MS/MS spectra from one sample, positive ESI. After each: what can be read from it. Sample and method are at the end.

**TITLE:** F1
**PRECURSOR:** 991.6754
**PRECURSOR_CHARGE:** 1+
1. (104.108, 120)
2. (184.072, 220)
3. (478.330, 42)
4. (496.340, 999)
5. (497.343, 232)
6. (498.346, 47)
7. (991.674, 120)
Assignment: Composition C48H101N2O14P2+; not identified further. Class: Glycerophospholipids. Retention time: 6.4 min.
Assigned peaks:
  104.108: C5H14NO+
  991.674: C48H101N2O14P2+ precursor

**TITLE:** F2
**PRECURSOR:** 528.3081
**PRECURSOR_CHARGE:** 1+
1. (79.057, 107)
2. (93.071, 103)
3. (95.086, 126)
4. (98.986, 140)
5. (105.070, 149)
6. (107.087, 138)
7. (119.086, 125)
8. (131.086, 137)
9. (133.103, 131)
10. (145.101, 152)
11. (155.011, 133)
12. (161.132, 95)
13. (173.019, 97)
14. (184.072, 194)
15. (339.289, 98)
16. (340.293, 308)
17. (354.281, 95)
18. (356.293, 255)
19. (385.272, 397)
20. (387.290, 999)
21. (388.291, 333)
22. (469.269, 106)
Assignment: Composition C27H47NO7P+; not identified further. Retention time: 6.3 min.
Assigned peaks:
  93.071: C7H9+
  95.086: C7H11+
  105.070: C8H9+
  119.086: C9H11+
  131.086: C10H11+
  145.101: C11H13+
  155.011: C3H8O5P+
  161.132: C12H17+
  339.289: C21H39O3+
  354.281: C24H36NO+
  356.293: C24H38NO+
  387.290: C25H39O3+
  469.269: C25H42O6P+ (C2H5NO lost)

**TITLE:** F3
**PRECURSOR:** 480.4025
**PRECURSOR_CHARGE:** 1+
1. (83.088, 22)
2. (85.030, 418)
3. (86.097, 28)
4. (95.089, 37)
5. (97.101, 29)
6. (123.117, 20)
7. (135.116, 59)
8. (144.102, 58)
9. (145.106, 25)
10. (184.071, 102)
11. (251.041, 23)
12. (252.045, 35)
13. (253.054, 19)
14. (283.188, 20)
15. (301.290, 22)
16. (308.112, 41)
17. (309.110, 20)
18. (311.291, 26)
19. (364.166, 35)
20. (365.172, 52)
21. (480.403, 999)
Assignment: Composition C29H54NO4+; not identified further. Class: Fatty Acyls. Retention time: 7.7 min.
Assigned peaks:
  85.030: C4H5O2+
  86.097: C5H12N+
  97.101: C7H13+
  123.117: C9H15+
  135.116: C10H15+
  144.102: C7H14NO2+
  301.290: C22H37+
  480.403: C29H54NO4+ precursor

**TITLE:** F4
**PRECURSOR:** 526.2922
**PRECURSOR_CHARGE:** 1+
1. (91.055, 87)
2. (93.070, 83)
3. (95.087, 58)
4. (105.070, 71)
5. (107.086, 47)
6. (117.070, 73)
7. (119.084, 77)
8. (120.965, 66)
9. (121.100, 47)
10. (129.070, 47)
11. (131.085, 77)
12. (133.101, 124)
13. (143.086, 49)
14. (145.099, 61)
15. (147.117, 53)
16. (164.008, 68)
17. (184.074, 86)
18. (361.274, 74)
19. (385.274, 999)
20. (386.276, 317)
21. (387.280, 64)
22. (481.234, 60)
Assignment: Composition C27H45NO7P+; not identified further. Class: Glycerophospholipids. Retention time: 6.1 min.
Assigned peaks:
  91.055: C7H7+
  93.070: C7H9+
  105.070: C8H9+
  107.086: C8H11+
  117.070: C9H9+
  119.084: C9H11+
  121.100: C9H13+
  129.070: C10H9+
  131.085: C10H11+
  133.101: C10H13+
  143.086: C11H11+
  147.117: C11H15+
  361.274: C23H37O3+
  385.274: C25H37O3+
  481.234: C25H38O7P+ (C2H7N lost)

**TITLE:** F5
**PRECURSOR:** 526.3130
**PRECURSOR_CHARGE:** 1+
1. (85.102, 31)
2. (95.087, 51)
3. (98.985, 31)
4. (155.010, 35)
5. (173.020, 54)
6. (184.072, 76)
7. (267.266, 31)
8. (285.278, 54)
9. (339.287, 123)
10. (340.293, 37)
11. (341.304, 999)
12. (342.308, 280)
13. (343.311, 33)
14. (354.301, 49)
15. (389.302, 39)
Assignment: Composition C24H49NO9P+; not identified further. Class: Glycerophospholipids. Retention time: 6.8 min.
Assigned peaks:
  95.087: C7H11+
  173.020: C3H10O6P+
  285.278: C18H37O2+
  339.287: C21H39O3+
  341.304: C21H41O3+
  354.301: C21H40NO3+

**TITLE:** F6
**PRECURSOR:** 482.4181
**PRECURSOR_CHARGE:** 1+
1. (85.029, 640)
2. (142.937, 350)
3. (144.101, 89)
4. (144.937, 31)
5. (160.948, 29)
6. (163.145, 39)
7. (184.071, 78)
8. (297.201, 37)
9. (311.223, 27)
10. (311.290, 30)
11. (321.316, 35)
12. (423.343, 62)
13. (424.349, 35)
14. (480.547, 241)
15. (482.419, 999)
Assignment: Fragments are those of a acylcarnitine. Mass fits CAR 22:1, C29H55NO4, as [M+H]+. Retention time: 8.2 min.
Assigned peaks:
  85.029: C4H5O2+
  144.101: C7H14NO2+
  311.223: C18H31O4+
  321.316: C22H41O+
  482.419: C29H56NO4+ precursor

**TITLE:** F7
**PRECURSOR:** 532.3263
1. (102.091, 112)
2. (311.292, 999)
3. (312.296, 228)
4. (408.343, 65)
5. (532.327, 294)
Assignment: No annotation. Retention time: 7.5 min.

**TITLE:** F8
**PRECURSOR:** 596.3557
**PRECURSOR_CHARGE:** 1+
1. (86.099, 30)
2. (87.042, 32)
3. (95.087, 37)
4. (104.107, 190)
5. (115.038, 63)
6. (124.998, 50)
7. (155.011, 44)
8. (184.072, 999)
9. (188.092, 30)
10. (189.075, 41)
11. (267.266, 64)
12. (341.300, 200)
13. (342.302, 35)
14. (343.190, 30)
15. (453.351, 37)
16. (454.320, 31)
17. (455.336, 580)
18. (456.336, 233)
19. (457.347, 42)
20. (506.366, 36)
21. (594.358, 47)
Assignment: Composition C28H55NO10P+; not identified further. Class: Glycerophospholipids. Retention time: 7.2 min.
Assigned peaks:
  104.107: C5H14NO+
  115.038: C5H7O3+
  155.011: C3H8O5P+
  189.075: C8H13O5+
  267.266: C18H35O+
  455.336: C26H47O6+
  457.347: C26H50O4P+

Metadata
Organism: Mus musculus
Mass spectrometer: impact
Study design: Untargeted metabolomics of mouse reproductive tract tissue after vaginal colonization with GBS, Candida or Trichomonas. Tissues sampled are vagina, cervix and uterus at different days post colonization.
Preparation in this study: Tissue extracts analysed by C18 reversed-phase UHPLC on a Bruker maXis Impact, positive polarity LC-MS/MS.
Treatment: GBS colonization
Method: C18 RP-UHPLC positive maXis Impact
Material: uterus
Tags: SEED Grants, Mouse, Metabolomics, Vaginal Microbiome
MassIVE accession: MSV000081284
